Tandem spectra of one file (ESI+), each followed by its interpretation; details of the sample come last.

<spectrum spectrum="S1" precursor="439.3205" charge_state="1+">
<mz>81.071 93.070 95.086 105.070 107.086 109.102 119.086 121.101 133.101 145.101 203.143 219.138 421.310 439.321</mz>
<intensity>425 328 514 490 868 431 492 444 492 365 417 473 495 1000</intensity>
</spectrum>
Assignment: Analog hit: enoxolone | CC1(C(=O)O)CCC2(C)CCC3(C)C(=CC(=O)C4C5(C)CCC(O)C(C)(C)C5CCC43C)C2C1 | [M+H-H2O]+ | delta -14.0157 | -CH2. (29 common, 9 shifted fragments) That gives C29H43O3+. The scaffold is a hypothesis. CE 27.5.
Fragment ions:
- m/z 81.071 C6H9+
- m/z 93.070 C7H9+
- m/z 95.086 C7H11+
- m/z 105.070 C8H9+
- m/z 107.086 C8H11+
- m/z 109.102 C8H13+
- m/z 119.086 C9H11+
- m/z 121.101 C9H13+
- m/z 133.101 C10H13+
- m/z 145.101 C11H13+
- m/z 203.143 C14H19O+
- m/z 421.310 C29H41O2+ loss of H2O
- m/z 439.321 C29H43O3+ precursor

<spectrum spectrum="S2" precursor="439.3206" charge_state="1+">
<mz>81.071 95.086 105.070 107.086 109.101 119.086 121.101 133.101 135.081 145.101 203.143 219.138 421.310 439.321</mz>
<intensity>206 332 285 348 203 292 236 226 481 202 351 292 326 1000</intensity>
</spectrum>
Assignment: Level 3: related to the [M+H-H2O]+ ion of enoxolone, CC1(C(=O)O)CCC2(C)CCC3(C)C(=CC(=O)C4C5(C)CCC(O)C(C)(C)C5CCC43C)C2C1, with -CH2 (-14.0157 Da). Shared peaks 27, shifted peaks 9. That gives C29H43O3+. The link is tentative. CE 27.5.
Fragment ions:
- m/z 81.071 C6H9+
- m/z 95.086 C7H11+
- m/z 105.070 C8H9+
- m/z 107.086 C8H11+
- m/z 109.101 C8H13+
- m/z 119.086 C9H11+
- m/z 121.101 C9H13+
- m/z 133.101 C10H13+
- m/z 135.081 C9H11O+
- m/z 145.101 C11H13+
- m/z 203.143 C14H19O+
- m/z 421.310 C29H41O2+ loss of H2O
- m/z 439.321 C29H43O3+ precursor

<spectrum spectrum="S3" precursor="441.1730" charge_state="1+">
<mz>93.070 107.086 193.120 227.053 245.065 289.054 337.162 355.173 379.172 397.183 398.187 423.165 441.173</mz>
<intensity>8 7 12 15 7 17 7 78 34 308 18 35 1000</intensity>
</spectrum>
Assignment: C19H30NaO10+; most likely C19H30O10 as [M+Na]+. No structure assigned. (p = 0.90). CE 27.5.
Fragment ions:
- m/z 227.053 C8H12NaO6+
- m/z 289.054 C9H14NaO9+
- m/z 355.173 C16H28NaO7+ loss of C3H2O3
- m/z 379.172 C18H28NaO7+ loss of CH2O3
- m/z 397.183 C18H30NaO8+ loss of CO2
- m/z 441.173 C19H30NaO10+ precursor

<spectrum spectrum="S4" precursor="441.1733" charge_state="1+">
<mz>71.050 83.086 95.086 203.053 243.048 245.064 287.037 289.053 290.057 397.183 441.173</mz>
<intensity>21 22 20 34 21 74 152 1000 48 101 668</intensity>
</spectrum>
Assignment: C19H30NaO10+; most likely C19H30O10 as [M+Na]+. No structure assigned. (p = 0.98). CE 27.5.
Fragment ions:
- m/z 245.064 C8H14NaO7+
- m/z 287.037 C9H12NaO9+
- m/z 289.053 C9H14NaO9+
- m/z 397.183 C18H30NaO8+ loss of CO2
- m/z 441.173 C19H30NaO10+ precursor
Possible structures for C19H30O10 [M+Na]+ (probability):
- CC(C)C1=CC(OC2OC(COC(=O)CC(=O)O)C(O)C(O)C2O)C(C)(O)CC1 (13%)
- C=CC(C)(CCC=C(C)CO)OC1OC(COC(=O)CC(=O)O)C(O)C(O)C1O (in silico) (3%)
- something else (84%)

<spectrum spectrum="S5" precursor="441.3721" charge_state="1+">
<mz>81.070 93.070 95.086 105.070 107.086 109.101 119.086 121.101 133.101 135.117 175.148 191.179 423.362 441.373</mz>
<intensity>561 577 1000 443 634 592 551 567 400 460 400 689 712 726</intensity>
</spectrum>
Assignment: C30H49O2+; most likely C30H48O2 as [M+H]+. No structure assigned. Class: Prenol lipids. (p = 0.79). CE 27.5.
Fragment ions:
- m/z 81.070 C6H9+
- m/z 93.070 C7H9+
- m/z 95.086 C7H11+
- m/z 105.070 C8H9+
- m/z 107.086 C8H11+
- m/z 109.101 C8H13+
- m/z 119.086 C9H11+
- m/z 121.101 C9H13+
- m/z 133.101 C10H13+
- m/z 135.117 C10H15+
- m/z 175.148 C13H19+
- m/z 191.179 C14H23+
- m/z 423.362 C30H47O+ loss of H2O
- m/z 441.373 C30H49O2+ precursor
Possible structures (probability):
- Soyaspongenol C, CC1(C)C=CC2(C)CCC3(C)C(=CCC4C5(C)CCC(O)C(C)(CO)C5CCC43C)C2C1 as [M+H]+ (28%)
- soyasapogenol B, CC1(C)CC(O)C2(C)CCC3(C)C(=CCC4C5(C)CCC(O)C(C)(CO)C5CCC43C)C2C1 as [M+H-H2O]+ (8%)
- CC1C(=O)CCC2C1(C)CCC1C2(C)CCC2(C)C3CC(C)(CO)CCC3(CO)CCC12C as [M+H-H2O]+ (3%)
- something else (61%)

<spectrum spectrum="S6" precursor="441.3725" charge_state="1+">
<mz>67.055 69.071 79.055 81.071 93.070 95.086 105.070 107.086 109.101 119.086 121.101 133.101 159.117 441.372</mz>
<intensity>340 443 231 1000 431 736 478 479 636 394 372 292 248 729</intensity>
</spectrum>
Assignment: Composition C30H49O2+; not identified further. Class: Prenol lipids. (p = 1.00). CE 27.5.
Fragment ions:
- m/z 67.055 C5H7+
- m/z 69.071 C5H9+
- m/z 79.055 C6H7+
- m/z 81.071 C6H9+
- m/z 93.070 C7H9+
- m/z 95.086 C7H11+
- m/z 105.070 C8H9+
- m/z 107.086 C8H11+
- m/z 109.101 C8H13+
- m/z 119.086 C9H11+
- m/z 121.101 C9H13+
- m/z 133.101 C10H13+
- m/z 159.117 C12H15+
- m/z 441.372 C30H49O2+ precursor
Possible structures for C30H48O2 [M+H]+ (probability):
- allobetulone, CC1(C)CCC23CCC4(C)C(CCC5C6(C)CCC(=O)C(C)(C)C6CCC54C)C2C1OC3 (8%)
- Betulinaldehyde, C=C(C)C1CCC2(C=O)CCC3(C)C(CCC4C5(C)CCC(O)C(C)(C)C5CCC43C)C12 (4%)
- CC1(C)CCC23CCC4(C)C(CCC5C6(C)C(=O)CCC(C)(C)C6CCC54C)C2C1OC3 (4%)
- C=C(C=O)C1CCC2(C)CCC3(C)C(CCC4C5(C)CCC(O)C(C)(C)C5CCC43C)C12 (3%)
- something else (81%)

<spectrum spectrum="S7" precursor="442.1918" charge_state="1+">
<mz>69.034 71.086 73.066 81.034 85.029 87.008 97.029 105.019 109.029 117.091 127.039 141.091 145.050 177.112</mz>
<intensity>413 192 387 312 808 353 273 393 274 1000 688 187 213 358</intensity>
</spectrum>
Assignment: C17H32NO12+; most likely C17H28O12 as [M+NH4]+. No structure assigned. (p = 0.98). CE 27.5.
Fragment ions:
- m/z 69.034 C4H5O+
- m/z 71.086 C5H11+
- m/z 73.066 C4H9O+
- m/z 81.034 C5H5O+
- m/z 85.029 C4H5O2+
- m/z 87.008 C3H3O3+
- m/z 97.029 C5H5O2+
- m/z 105.019 C3H5O4+
- m/z 109.029 C6H5O2+
- m/z 117.091 C6H13O2+
- m/z 127.039 C6H7O3+
- m/z 141.091 C8H13O2+
- m/z 145.050 C6H9O4+
- m/z 177.112 C8H17O4+

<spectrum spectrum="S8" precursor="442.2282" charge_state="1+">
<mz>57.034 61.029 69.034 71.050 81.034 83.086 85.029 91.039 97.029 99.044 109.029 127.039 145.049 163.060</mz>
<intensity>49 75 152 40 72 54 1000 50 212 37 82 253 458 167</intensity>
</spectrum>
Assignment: C18H36NO11+; most likely C18H32O11 as [M+NH4]+. No structure assigned. Class: Fatty Acyls. (p = 0.99). CE 27.5.
Fragment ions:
- m/z 57.034 C3H5O+
- m/z 61.029 C2H5O2+
- m/z 69.034 C4H5O+
- m/z 71.050 C4H7O+
- m/z 81.034 C5H5O+
- m/z 83.086 C6H11+
- m/z 85.029 C4H5O2+
- m/z 91.039 C3H7O3+
- m/z 97.029 C5H5O2+
- m/z 109.029 C6H5O2+
- m/z 127.039 C6H7O3+
- m/z 145.049 C6H9O4+
- m/z 163.060 C6H11O5+

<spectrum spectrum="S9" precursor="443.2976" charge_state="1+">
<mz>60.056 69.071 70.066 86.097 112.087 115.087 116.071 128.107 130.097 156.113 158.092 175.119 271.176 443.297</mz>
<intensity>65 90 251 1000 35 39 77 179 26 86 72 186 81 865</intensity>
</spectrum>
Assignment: C20H39N6O5+; most likely C20H38N6O5 as [M+H]+. No structure assigned. (p = 0.99). CE 27.5.
Fragment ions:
- m/z 69.071 C5H9+
- m/z 70.066 C4H8N+
- m/z 86.097 C5H12N+
- m/z 116.071 C5H10NO2+
- m/z 128.107 C7H14NO+
- m/z 156.113 C7H14N3O+
- m/z 158.092 C6H12N3O2+
- m/z 175.119 C6H15N4O2+
- m/z 271.176 C12H23N4O3+
- m/z 443.297 C20H39N6O5+ precursor
Possible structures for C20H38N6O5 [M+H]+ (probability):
- Leupeptin acid, CC(=O)NC(CC(C)C)C(=O)NC(CC(C)C)C(=O)NC(CCCN=C(N)N)C(=O)O (30%)
- something else (70%)

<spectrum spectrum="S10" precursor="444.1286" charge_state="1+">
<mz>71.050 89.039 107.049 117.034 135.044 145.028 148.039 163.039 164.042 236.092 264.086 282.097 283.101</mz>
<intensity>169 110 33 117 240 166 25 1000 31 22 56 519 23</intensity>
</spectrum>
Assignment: Tentative composition C22H22NO9+. (p = 0.78). CE 27.5.
Fragment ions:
- m/z 71.050 C4H7O+
- m/z 89.039 C7H5+
- m/z 117.034 C8H5O+
- m/z 135.044 C8H7O2+
- m/z 145.028 C9H5O2+
- m/z 163.039 C9H7O3+
- m/z 264.086 C13H14NO5+
- m/z 282.097 C13H16NO6+

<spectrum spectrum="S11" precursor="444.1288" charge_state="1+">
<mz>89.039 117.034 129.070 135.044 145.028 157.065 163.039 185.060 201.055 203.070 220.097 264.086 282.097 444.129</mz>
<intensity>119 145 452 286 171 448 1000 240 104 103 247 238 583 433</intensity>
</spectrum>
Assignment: Composition C22H22NO9+; not identified further. (p = 0.99). CE 27.5.
Fragment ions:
- m/z 89.039 C7H5+
- m/z 117.034 C8H5O+
- m/z 129.070 C10H9+
- m/z 135.044 C8H7O2+
- m/z 145.028 C9H5O2+
- m/z 157.065 C11H9O+
- m/z 163.039 C9H7O3+
- m/z 185.060 C12H9O2+
- m/z 201.055 C12H9O3+
- m/z 203.070 C12H11O3+
- m/z 220.097 C12H14NO3+
- m/z 264.086 C13H14NO5+
- m/z 282.097 C13H16NO6+
- m/z 444.129 C22H22NO9+ precursor

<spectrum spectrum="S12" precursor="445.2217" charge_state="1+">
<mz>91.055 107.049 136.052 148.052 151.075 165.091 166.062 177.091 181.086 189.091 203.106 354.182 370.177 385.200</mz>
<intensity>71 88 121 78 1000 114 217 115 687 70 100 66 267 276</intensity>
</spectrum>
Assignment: Composition C25H33O7+; not identified further. (p = 0.99). CE 27.5.
Fragment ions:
- m/z 91.055 C7H7+
- m/z 107.049 C7H7O+
- m/z 136.052 C8H8O2+•
- m/z 151.075 C9H11O2+
- m/z 165.091 C10H13O2+
- m/z 166.062 C9H10O3+•
- m/z 177.091 C11H13O2+
- m/z 181.086 C10H13O3+
- m/z 189.091 C12H13O2+
- m/z 203.106 C13H15O2+
- m/z 370.177 C22H26O5+•
- m/z 385.200 C23H29O5+ loss of C2H4O2

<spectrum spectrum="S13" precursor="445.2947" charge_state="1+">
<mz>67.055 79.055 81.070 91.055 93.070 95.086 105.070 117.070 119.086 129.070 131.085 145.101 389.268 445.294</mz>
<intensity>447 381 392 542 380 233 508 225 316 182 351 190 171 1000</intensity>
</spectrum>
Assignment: Composition C27H41O5+; not identified further. (p = 0.99). CE 27.5.
Fragment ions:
- m/z 67.055 C5H7+
- m/z 79.055 C6H7+
- m/z 81.070 C6H9+
- m/z 91.055 C7H7+
- m/z 93.070 C7H9+
- m/z 95.086 C7H11+
- m/z 105.070 C8H9+
- m/z 117.070 C9H9+
- m/z 119.086 C9H11+
- m/z 129.070 C10H9+
- m/z 131.085 C10H11+
- m/z 145.101 C11H13+
- m/z 389.268 C24H37O4+ loss of C3H4O
- m/z 445.294 C27H41O5+ precursor

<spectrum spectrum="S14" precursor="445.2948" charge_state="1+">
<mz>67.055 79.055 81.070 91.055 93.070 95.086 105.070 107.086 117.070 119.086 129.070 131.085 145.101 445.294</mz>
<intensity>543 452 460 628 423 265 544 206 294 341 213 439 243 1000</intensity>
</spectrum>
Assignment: Composition C27H41O5+; not identified further. (p = 0.99). CE 27.5.
Fragment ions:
- m/z 67.055 C5H7+
- m/z 79.055 C6H7+
- m/z 81.070 C6H9+
- m/z 91.055 C7H7+
- m/z 93.070 C7H9+
- m/z 95.086 C7H11+
- m/z 105.070 C8H9+
- m/z 107.086 C8H11+
- m/z 117.070 C9H9+
- m/z 119.086 C9H11+
- m/z 129.070 C10H9+
- m/z 131.085 C10H11+
- m/z 145.101 C11H13+
- m/z 445.294 C27H41O5+ precursor

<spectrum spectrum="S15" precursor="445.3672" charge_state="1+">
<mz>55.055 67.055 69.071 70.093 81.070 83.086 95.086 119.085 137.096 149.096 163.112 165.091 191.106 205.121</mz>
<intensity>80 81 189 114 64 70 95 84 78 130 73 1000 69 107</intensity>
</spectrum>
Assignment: Composition C29H49O3+; not identified further. (p = 1.00). CE 27.5.
Fragment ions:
- m/z 55.055 C4H7+
- m/z 67.055 C5H7+
- m/z 69.071 C5H9+
- m/z 81.070 C6H9+
- m/z 83.086 C6H11+
- m/z 95.086 C7H11+
- m/z 119.085 C9H11+
- m/z 137.096 C9H13O+
- m/z 149.096 C10H13O+
- m/z 163.112 C11H15O+
- m/z 165.091 C10H13O2+
- m/z 191.106 C12H15O2+

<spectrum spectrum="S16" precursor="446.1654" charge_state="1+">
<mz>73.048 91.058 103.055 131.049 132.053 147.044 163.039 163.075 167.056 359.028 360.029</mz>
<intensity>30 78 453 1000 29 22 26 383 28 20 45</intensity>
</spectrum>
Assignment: C19H28NO11+; most likely C19H24O11 as [M+NH4]+. No structure assigned. (p = 0.97). CE 27.5.
Fragment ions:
- m/z 103.055 C8H7+
- m/z 131.049 C9H7O+
- m/z 163.075 C10H11O2+
Possible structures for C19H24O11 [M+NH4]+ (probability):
- COc1cc(C=CCO)ccc1OC1OC(COC(=O)CC(=O)O)C(O)C(O)C1O (in silico) (16%)
- COc1cc(C=CCOC2OC(COC(=O)CC(=O)O)C(O)C(O)C2O)ccc1O (in silico) (3%)
- something else (81%)

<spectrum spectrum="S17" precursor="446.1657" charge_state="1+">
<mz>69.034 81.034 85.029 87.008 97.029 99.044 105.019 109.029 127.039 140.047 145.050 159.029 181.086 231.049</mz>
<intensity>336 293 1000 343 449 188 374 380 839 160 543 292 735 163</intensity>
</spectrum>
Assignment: Composition C19H28NO11+; not identified further. (p = 1.00). CE 27.5.
Fragment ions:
- m/z 69.034 C4H5O+
- m/z 81.034 C5H5O+
- m/z 85.029 C4H5O2+
- m/z 87.008 C3H3O3+
- m/z 97.029 C5H5O2+
- m/z 99.044 C5H7O2+
- m/z 105.019 C3H5O4+
- m/z 109.029 C6H5O2+
- m/z 127.039 C6H7O3+
- m/z 140.047 C7H8O3+•
- m/z 145.050 C6H9O4+
- m/z 159.029 C6H7O5+
- m/z 181.086 C10H13O3+
- m/z 231.049 C9H11O7+

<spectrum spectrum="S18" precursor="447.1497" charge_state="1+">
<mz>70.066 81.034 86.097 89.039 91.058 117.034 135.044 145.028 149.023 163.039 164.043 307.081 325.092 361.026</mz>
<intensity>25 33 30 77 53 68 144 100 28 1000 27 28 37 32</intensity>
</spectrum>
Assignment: C19H27O12+; most likely C19H26O12 as [M+H]+. No structure assigned. (p = 0.95). CE 27.5.
Fragment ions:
- m/z 89.039 C7H5+
- m/z 117.034 C8H5O+
- m/z 135.044 C8H7O2+
- m/z 145.028 C9H5O2+
- m/z 163.039 C9H7O3+
Possible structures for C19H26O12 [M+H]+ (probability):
- O=C(C=Cc1ccc(O)c(O)c1)OCC1OC(OCC(O)C(O)CO)C(O)C(O)C1O (49%)
- something else (51%)

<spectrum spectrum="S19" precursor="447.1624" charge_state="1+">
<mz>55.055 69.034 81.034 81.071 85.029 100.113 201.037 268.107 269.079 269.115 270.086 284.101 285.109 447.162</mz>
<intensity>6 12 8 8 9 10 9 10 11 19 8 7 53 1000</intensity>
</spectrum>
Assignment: C21H28NaO9+; most likely C21H28O9 as [M+Na]+. No structure assigned. (p = 0.99). CE 27.5.
Fragment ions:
- m/z 55.055 C4H7+
- m/z 69.034 C4H5O+
- m/z 81.034 C5H5O+
- m/z 81.071 C6H9+
- m/z 85.029 C4H5O2+
- m/z 201.037 C6H10NaO6+
- m/z 268.107 C15H17NaO3+•
- m/z 269.079 C14H14NaO4+
- m/z 269.115 C15H18NaO3+
- m/z 270.086 C14H15NaO4+•
- m/z 285.109 C15H18NaO4+
- m/z 447.162 C21H28NaO9+ precursor

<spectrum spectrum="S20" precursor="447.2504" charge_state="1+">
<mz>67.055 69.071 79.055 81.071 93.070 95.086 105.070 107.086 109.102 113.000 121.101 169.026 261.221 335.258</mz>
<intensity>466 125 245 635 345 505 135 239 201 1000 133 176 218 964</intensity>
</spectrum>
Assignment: C22H40O7P+; most likely C22H39O7P as [M+H]+. No structure assigned. (p = 0.96). CE 27.5.
Fragment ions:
- m/z 67.055 C5H7+
- m/z 69.071 C5H9+
- m/z 79.055 C6H7+
- m/z 81.071 C6H9+
- m/z 93.070 C7H9+
- m/z 95.086 C7H11+
- m/z 105.070 C8H9+
- m/z 107.086 C8H11+
- m/z 109.102 C8H13+
- m/z 113.000 CH6O4P+
- m/z 121.101 C9H13+
- m/z 169.026 C4H10O5P+
- m/z 261.221 C18H29O+
- m/z 335.258 C21H35O3+
Possible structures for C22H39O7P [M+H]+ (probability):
- CCC=CCC=CCC=CCCCCCCCC(=O)OCC(O)COP(=O)(O)OC (in silico) (11%)
- CCC=CCC=CCC=CCCCCCCCC(=O)OC(CO)COP(=O)(O)OC (in silico) (4%)
- something else (85%)

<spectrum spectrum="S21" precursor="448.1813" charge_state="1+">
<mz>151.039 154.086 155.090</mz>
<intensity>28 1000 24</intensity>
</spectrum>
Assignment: Composition C19H30NO11+; not identified further. (p = 0.99). CE 27.5.
Fragment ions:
- m/z 154.086 C8H12NO2+

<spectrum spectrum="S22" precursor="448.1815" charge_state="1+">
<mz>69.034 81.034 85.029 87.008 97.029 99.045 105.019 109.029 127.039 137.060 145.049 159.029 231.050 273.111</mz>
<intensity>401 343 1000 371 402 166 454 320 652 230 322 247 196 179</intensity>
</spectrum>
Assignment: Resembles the [M+NH4]+ spectrum of a known compound (Cc1cc(OC2OC(COC(=O)CC(=O)O)C(O)C(O)C2O)c(C(C)C)cc1O, m/z 432.1864); the precursor differs by +O. (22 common, 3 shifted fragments) Likely C19H26O11, observed as [M+NH4]+. Reads as an extra oxygen (hydroxylated or oxidized form). The formula is firmer than the structure. CE 27.5.
Fragment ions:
- m/z 69.034 C4H5O+
- m/z 81.034 C5H5O+
- m/z 85.029 C4H5O2+
- m/z 87.008 C3H3O3+
- m/z 97.029 C5H5O2+
- m/z 99.045 C5H7O2+
- m/z 105.019 C3H5O4+
- m/z 109.029 C6H5O2+
- m/z 127.039 C6H7O3+
- m/z 145.049 C6H9O4+
- m/z 159.029 C6H7O5+
- m/z 231.050 C9H11O7+

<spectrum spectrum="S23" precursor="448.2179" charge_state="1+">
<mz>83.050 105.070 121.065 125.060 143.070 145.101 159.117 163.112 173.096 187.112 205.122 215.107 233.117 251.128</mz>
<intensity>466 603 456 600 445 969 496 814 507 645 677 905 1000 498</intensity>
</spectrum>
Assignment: C20H34NO10+; most likely C20H30O10 as [M+NH4]+. No structure assigned. (p = 0.96). CE 27.5.
Fragment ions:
- m/z 83.050 C5H7O+
- m/z 105.070 C8H9+
- m/z 121.065 C8H9O+
- m/z 125.060 C7H9O2+
- m/z 143.070 C7H11O3+
- m/z 145.101 C11H13+
- m/z 159.117 C12H15+
- m/z 163.112 C11H15O+
- m/z 173.096 C12H13O+
- m/z 187.112 C13H15O+
- m/z 205.122 C13H17O2+
- m/z 215.107 C14H15O2+
- m/z 233.117 C14H17O3+
- m/z 251.128 C14H19O4+
Possible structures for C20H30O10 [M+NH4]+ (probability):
- CC(C=CC(=O)O)=CC=CCC(OC1OC(CO)C(O)C(O)C1O)C(C)CC(=O)O (41%)
- something else (59%)

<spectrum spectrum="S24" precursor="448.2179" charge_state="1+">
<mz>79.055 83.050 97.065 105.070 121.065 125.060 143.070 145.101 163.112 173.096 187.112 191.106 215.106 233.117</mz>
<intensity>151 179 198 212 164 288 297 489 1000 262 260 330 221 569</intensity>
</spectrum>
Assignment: Composition C20H34NO10+; not identified further. (p = 0.99). CE 27.5.
Fragment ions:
- m/z 79.055 C6H7+
- m/z 83.050 C5H7O+
- m/z 97.065 C6H9O+
- m/z 105.070 C8H9+
- m/z 121.065 C8H9O+
- m/z 125.060 C7H9O2+
- m/z 143.070 C7H11O3+
- m/z 145.101 C11H13+
- m/z 163.112 C11H15O+
- m/z 173.096 C12H13O+
- m/z 187.112 C13H15O+
- m/z 191.106 C12H15O2+
- m/z 215.106 C14H15O2+
- m/z 233.117 C14H17O3+

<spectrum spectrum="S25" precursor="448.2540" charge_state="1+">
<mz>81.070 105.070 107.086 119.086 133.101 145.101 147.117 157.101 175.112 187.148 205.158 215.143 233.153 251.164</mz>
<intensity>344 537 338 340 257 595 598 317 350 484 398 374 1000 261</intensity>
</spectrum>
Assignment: C21H38NO9+; most likely C21H34O9 as [M+NH4]+. No structure assigned. (p = 0.99). CE 27.5.
Fragment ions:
- m/z 81.070 C6H9+
- m/z 105.070 C8H9+
- m/z 107.086 C8H11+
- m/z 119.086 C9H11+
- m/z 133.101 C10H13+
- m/z 145.101 C11H13+
- m/z 147.117 C11H15+
- m/z 157.101 C12H13+
- m/z 175.112 C12H15O+
- m/z 187.148 C14H19+
- m/z 205.158 C14H21O+
- m/z 215.143 C15H19O+
- m/z 233.153 C15H21O2+
- m/z 251.164 C15H23O3+

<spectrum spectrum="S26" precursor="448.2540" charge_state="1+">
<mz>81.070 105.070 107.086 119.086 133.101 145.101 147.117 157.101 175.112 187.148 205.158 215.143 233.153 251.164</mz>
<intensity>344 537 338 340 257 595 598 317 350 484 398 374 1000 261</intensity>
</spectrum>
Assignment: C21H38NO9+; most likely C21H34O9 as [M+NH4]+. No structure assigned. (p = 0.99). CE 27.5.
Fragment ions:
- m/z 81.070 C6H9+
- m/z 105.070 C8H9+
- m/z 107.086 C8H11+
- m/z 119.086 C9H11+
- m/z 133.101 C10H13+
- m/z 145.101 C11H13+
- m/z 147.117 C11H15+
- m/z 157.101 C12H13+
- m/z 175.112 C12H15O+
- m/z 187.148 C14H19+
- m/z 205.158 C14H21O+
- m/z 215.143 C15H19O+
- m/z 233.153 C15H21O2+
- m/z 251.164 C15H23O3+

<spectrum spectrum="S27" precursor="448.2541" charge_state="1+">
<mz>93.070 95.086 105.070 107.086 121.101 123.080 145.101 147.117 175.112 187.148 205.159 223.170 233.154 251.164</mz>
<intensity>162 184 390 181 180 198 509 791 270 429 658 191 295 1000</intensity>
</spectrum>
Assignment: Level 3: related to the [M+NH4]+ ion of a known compound, CC(=CCC(COC1OC(CO)C(O)C(O)C1O)C(C)C(=O)O)CC1CC(C)C(=O)O1, with -O (-15.9949 Da). (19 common, 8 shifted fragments) Formula C21H34O9, [M+NH4]+. The formula is firmer than the structure. CE 27.5.
Fragment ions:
- m/z 93.070 C7H9+
- m/z 95.086 C7H11+
- m/z 105.070 C8H9+
- m/z 107.086 C8H11+
- m/z 121.101 C9H13+
- m/z 123.080 C8H11O+
- m/z 145.101 C11H13+
- m/z 147.117 C11H15+
- m/z 175.112 C12H15O+
- m/z 187.148 C14H19+
- m/z 205.159 C14H21O+
- m/z 233.154 C15H21O2+
- m/z 251.164 C15H23O3+

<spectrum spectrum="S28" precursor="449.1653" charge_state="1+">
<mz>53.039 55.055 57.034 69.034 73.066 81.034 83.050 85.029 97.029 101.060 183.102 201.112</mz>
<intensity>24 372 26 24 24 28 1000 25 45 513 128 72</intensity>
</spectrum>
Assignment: Composition C19H29O12+; not identified further. (p = 0.90). CE 27.5.
Fragment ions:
- m/z 55.055 C4H7+
- m/z 83.050 C5H7O+
- m/z 97.029 C5H5O2+
- m/z 101.060 C5H9O2+
- m/z 183.102 C10H15O3+
- m/z 201.112 C10H17O4+

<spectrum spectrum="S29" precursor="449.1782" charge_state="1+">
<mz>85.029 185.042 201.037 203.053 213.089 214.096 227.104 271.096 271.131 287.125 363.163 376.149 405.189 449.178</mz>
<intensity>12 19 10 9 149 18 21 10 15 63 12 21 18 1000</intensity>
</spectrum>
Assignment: C21H30NaO9+; most likely C21H30O9 as [M+Na]+. No structure assigned. Class: Prenol lipids. (p = 0.98). CE 27.5.
Fragment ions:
- m/z 85.029 C4H5O2+
- m/z 185.042 C6H10NaO5+
- m/z 201.037 C6H10NaO6+
- m/z 203.053 C6H12NaO6+
- m/z 213.089 C12H14NaO2+
- m/z 214.096 C12H15NaO2+•
- m/z 227.104 C13H16NaO2+
- m/z 271.131 C15H20NaO3+
- m/z 287.125 C15H20NaO4+
- m/z 376.149 C18H25NaO7+•
- m/z 405.189 C20H30NaO7+ loss of CO2
- m/z 449.178 C21H30NaO9+ precursor

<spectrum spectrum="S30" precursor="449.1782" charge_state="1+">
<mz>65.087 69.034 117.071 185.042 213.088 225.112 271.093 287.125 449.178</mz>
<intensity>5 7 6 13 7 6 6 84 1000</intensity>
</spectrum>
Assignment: C21H30NaO9+; most likely C21H30O9 as [M+Na]+. No structure assigned. (p = 0.98). CE 27.5.
Fragment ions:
- m/z 69.034 C4H5O+
- m/z 117.071 C9H9+
- m/z 185.042 C6H10NaO5+
- m/z 213.088 C12H14NaO2+
- m/z 225.112 C12H17O4+
- m/z 287.125 C15H20NaO4+
- m/z 449.178 C21H30NaO9+ precursor

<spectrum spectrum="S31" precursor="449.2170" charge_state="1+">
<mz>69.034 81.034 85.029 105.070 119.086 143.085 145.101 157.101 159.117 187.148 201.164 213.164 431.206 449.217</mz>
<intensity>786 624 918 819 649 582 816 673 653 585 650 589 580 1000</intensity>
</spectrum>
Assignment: Composition C24H33O8+; not identified further. Class: Prenol lipids. (p = 0.99). CE 27.5.
Fragment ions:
- m/z 69.034 C4H5O+
- m/z 81.034 C5H5O+
- m/z 85.029 C4H5O2+
- m/z 105.070 C8H9+
- m/z 119.086 C9H11+
- m/z 143.085 C11H11+
- m/z 145.101 C11H13+
- m/z 157.101 C12H13+
- m/z 159.117 C12H15+
- m/z 187.148 C14H19+
- m/z 201.164 C15H21+
- m/z 213.164 C16H21+
- m/z 431.206 C24H31O7+ loss of H2O
- m/z 449.217 C24H33O8+ precursor

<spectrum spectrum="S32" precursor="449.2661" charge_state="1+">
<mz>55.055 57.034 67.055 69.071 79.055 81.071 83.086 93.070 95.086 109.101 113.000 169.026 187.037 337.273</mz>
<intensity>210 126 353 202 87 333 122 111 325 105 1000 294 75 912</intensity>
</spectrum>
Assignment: C22H42O7P+; most likely C22H41O7P as [M+H]+. No structure assigned. (p = 0.93). CE 27.5.
Fragment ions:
- m/z 55.055 C4H7+
- m/z 57.034 C3H5O+
- m/z 67.055 C5H7+
- m/z 69.071 C5H9+
- m/z 79.055 C6H7+
- m/z 81.071 C6H9+
- m/z 83.086 C6H11+
- m/z 93.070 C7H9+
- m/z 95.086 C7H11+
- m/z 109.101 C8H13+
- m/z 113.000 CH6O4P+
- m/z 169.026 C4H10O5P+
- m/z 187.037 C4H12O6P+
- m/z 337.273 C21H37O3+
Possible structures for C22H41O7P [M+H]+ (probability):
- CCCCCC=CCC=CCCCCCCCC(=O)OCC(O)COP(=O)(O)OC (44%)
- CCCCCC=CCC=CCCCCCCCC(=O)OC(CO)COP(=O)(O)OC (in silico) (5%)
- something else (51%)

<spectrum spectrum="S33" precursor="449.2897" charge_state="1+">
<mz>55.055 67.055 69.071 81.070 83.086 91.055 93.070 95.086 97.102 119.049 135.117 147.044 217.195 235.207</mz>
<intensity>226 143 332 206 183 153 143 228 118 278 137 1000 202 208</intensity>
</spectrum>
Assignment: C26H41O6+; most likely C26H40O6 as [M+H]+. No structure assigned. (p = 0.98). CE 27.5.
Fragment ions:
- m/z 55.055 C4H7+
- m/z 67.055 C5H7+
- m/z 69.071 C5H9+
- m/z 81.070 C6H9+
- m/z 83.086 C6H11+
- m/z 91.055 C7H7+
- m/z 93.070 C7H9+
- m/z 95.086 C7H11+
- m/z 97.102 C7H13+
- m/z 119.049 C8H7O+
- m/z 135.117 C10H15+
- m/z 147.044 C9H7O2+
- m/z 217.195 C16H25+
